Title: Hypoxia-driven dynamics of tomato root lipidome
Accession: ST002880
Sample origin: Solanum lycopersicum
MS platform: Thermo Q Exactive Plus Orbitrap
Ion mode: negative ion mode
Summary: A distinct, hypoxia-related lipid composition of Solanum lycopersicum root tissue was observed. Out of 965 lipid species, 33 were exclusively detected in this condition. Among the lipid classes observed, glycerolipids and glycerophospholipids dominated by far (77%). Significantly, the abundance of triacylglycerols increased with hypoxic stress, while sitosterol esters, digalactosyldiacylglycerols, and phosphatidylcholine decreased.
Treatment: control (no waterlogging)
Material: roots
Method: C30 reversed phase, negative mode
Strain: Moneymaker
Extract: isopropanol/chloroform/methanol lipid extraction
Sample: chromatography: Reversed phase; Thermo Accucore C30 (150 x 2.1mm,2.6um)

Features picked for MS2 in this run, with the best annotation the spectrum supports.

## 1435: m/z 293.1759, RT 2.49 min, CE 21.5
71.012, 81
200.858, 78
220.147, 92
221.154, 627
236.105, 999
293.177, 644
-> The ion is C17H25O4-. Confidence 1.00.
Fragment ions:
221.154 = C14H21O2- (C3H4O2 lost)
236.105 = C13H16O4-•
293.177 = C17H25O4- (precursor)

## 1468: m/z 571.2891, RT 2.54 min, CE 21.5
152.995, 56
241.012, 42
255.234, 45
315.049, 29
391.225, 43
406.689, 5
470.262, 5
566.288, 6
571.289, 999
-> LPI 16:0, C25H49O12P, [M-H]-; lysophosphatidylinositol by its class-specific fragments.
Fragment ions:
241.012 = C6H10O8P-
255.234 = C16H31O2-
315.049 = C9H16O10P-
391.225 = C19H36O6P- (C6H12O6 lost)
571.289 = C25H48O12P- (precursor)

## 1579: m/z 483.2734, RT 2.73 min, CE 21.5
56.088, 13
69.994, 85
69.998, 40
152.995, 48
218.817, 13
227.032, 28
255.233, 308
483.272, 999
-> Fragments are those of a lysophosphatidylglycerol. Mass fits LPG 16:0, C22H45O9P, as [M-H]-.
Fragment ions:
227.032 = C6H12O7P-
255.233 = C16H31O2-
483.272 = C22H44O9P- (precursor)

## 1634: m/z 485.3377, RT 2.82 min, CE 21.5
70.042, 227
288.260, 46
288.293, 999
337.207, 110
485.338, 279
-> No confident match or formula.

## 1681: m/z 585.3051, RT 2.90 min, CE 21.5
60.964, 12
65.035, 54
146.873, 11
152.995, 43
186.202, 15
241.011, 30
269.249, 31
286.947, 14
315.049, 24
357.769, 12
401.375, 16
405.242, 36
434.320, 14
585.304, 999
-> Fragments are those of a lysophosphatidylinositol. Mass fits LPI 17:0, C26H51O12P, as [M-H]-.
Fragment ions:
241.011 = C6H10O8P-
269.249 = C17H33O2-
315.049 = C9H16O10P-
405.242 = C20H38O6P- (C6H12O6 lost)
585.304 = C26H50O12P- (precursor)

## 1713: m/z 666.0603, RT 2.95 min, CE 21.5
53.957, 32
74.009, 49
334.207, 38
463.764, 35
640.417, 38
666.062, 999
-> Not annotated.

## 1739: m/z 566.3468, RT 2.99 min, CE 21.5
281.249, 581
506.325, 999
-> lysophosphatidylcholine; LPC 18:1; C26H52NO7P; [M+HCOO]-. The chain is known only by its carbons and double bonds.
Fragment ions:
281.249 = C18H33O2-
506.325 = C25H49NO7P- (C2H4O2 lost)

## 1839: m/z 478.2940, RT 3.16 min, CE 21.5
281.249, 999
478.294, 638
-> Lipid: LPE 18:1 (C23H46NO7P, [M-H]-).
Fragment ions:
281.249 = C18H33O2- (C5H12NO5P lost)
478.294 = C23H45NO7P- (precursor)

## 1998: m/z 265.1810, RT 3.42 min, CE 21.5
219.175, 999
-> The ion is C16H25O3-. Confidence 0.98.
Fragment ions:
219.175 = C15H23O- (CH2O2 lost)

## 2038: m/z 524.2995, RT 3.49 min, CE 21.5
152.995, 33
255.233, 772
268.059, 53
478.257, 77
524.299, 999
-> The ion is C24H47NO9P-. Confidence 0.95.
Fragment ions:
152.995 = C3H6O5P-
255.233 = C16H31O2-
268.059 = C8H15NO7P-
478.257 = C22H41NO8P- (C2H6O lost)
524.299 = C24H47NO9P- (precursor)

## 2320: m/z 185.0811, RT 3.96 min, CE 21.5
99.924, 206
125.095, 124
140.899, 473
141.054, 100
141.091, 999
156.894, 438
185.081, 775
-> No confident match or formula.

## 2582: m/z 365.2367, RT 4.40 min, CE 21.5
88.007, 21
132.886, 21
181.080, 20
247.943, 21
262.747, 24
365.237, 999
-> Not annotated.

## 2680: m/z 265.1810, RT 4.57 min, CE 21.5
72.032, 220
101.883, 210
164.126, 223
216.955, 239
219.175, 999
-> The ion is C16H25O3-. Confidence 0.98.
Fragment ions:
219.175 = C15H23O- (CH2O2 lost)

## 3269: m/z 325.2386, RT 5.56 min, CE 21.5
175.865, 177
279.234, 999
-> The ion is C19H33O4-. Confidence 1.00.
Fragment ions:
279.234 = C18H31O2- (CH2O2 lost)

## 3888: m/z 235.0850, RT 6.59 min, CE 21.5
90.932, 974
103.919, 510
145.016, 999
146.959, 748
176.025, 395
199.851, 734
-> No annotation.

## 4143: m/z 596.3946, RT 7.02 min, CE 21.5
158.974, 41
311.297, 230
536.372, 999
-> Fragments are those of a lysophosphatidylcholine. Mass fits LPC 20:0, C28H58NO7P, as [M+HCOO]-. Branching and the place of the chain on the backbone are not determined.
Fragment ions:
311.297 = C20H39O2-
536.372 = C27H55NO7P- (C2H4O2 lost)

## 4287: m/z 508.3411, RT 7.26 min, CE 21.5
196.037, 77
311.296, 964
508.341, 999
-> LPE 20:0, C25H52NO7P, [M-H]-; lysophosphatidylethanolamine by its class-specific fragments. Branching and the place of the chain on the backbone are not determined.
Fragment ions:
196.037 = C5H11NO5P-
311.296 = C20H39O2- (C5H12NO5P lost)
508.341 = C25H51NO7P- (precursor)

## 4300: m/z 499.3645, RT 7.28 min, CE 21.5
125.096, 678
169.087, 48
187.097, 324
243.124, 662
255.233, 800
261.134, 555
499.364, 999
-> The ion is C28H51O7-. Confidence 1.00.
Fragment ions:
169.087 = C9H13O3-
187.097 = C9H15O4-
243.124 = C12H19O5-
255.233 = C16H31O2-
261.134 = C12H21O6-
499.364 = C28H51O7- (precursor)

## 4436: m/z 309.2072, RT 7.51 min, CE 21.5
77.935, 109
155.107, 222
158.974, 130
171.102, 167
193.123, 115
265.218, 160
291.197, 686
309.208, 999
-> Ion C18H29O4-, likely [M-H]- of C18H30O4; structure open. Confidence 0.95.
Fragment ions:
155.107 = C9H15O2- (C9H14O2 lost)
171.102 = C9H15O3- (C9H14O lost)
193.123 = C12H17O2- (C6H12O2 lost)
265.218 = C17H29O2- (CO2 lost)
291.197 = C18H27O3- (H2O lost)
309.208 = C18H29O4- (precursor)

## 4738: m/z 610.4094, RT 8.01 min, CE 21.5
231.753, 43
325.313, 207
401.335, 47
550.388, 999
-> Lipid: LPC 21:0 (C29H60NO7P, [M+HCOO]-). Branching and the place of the chain on the backbone are not determined.
Fragment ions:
550.388 = C28H57NO7P- (C2H4O2 lost)

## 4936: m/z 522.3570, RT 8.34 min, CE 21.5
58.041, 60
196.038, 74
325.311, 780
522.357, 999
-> Fragments are those of a lysophosphatidylethanolamine. Mass fits LPE 21:0, C26H54NO7P, as [M-H]-.
Fragment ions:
196.038 = C5H11NO5P-
325.311 = C21H41O2- (C5H12NO5P lost)
522.357 = C26H53NO7P- (precursor)

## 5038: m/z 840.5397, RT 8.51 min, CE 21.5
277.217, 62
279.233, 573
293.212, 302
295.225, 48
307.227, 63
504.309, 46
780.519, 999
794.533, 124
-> The ion is C45H79NO11P-. Confidence 0.99.
Fragment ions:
277.217 = C18H29O2-
279.233 = C18H31O2-
293.212 = C18H29O3-
307.227 = C19H31O3-
504.309 = C25H47NO7P-
780.519 = C43H75NO9P- (C2H4O2 lost)
794.533 = C44H77NO9P- (CH2O2 lost)

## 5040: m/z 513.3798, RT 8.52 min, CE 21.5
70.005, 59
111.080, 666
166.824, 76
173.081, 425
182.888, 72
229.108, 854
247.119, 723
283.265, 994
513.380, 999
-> The ion is C29H53O7-. Confidence 0.97.
Fragment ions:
229.108 = C11H17O5-
247.119 = C11H19O6-
283.265 = C18H35O2-
513.380 = C29H53O7- (precursor)

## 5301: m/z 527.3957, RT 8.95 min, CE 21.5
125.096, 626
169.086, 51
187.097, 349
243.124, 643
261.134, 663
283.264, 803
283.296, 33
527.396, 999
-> The ion is C30H55O7-. Class: Glycerolipids. Confidence 1.00.
Fragment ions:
169.086 = C9H13O3-
187.097 = C9H15O4-
243.124 = C12H19O5-
261.134 = C12H21O6-
283.264 = C18H35O2-
527.396 = C30H55O7- (precursor)

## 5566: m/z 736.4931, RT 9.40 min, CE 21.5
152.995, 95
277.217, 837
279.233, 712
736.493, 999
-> Ion C41H71NO8P-, likely [M-H]- of C41H72NO8P; structure open. Confidence 1.00.
Fragment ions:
277.217 = C18H29O2-
279.233 = C18H31O2-
736.493 = C41H71NO8P- (precursor)
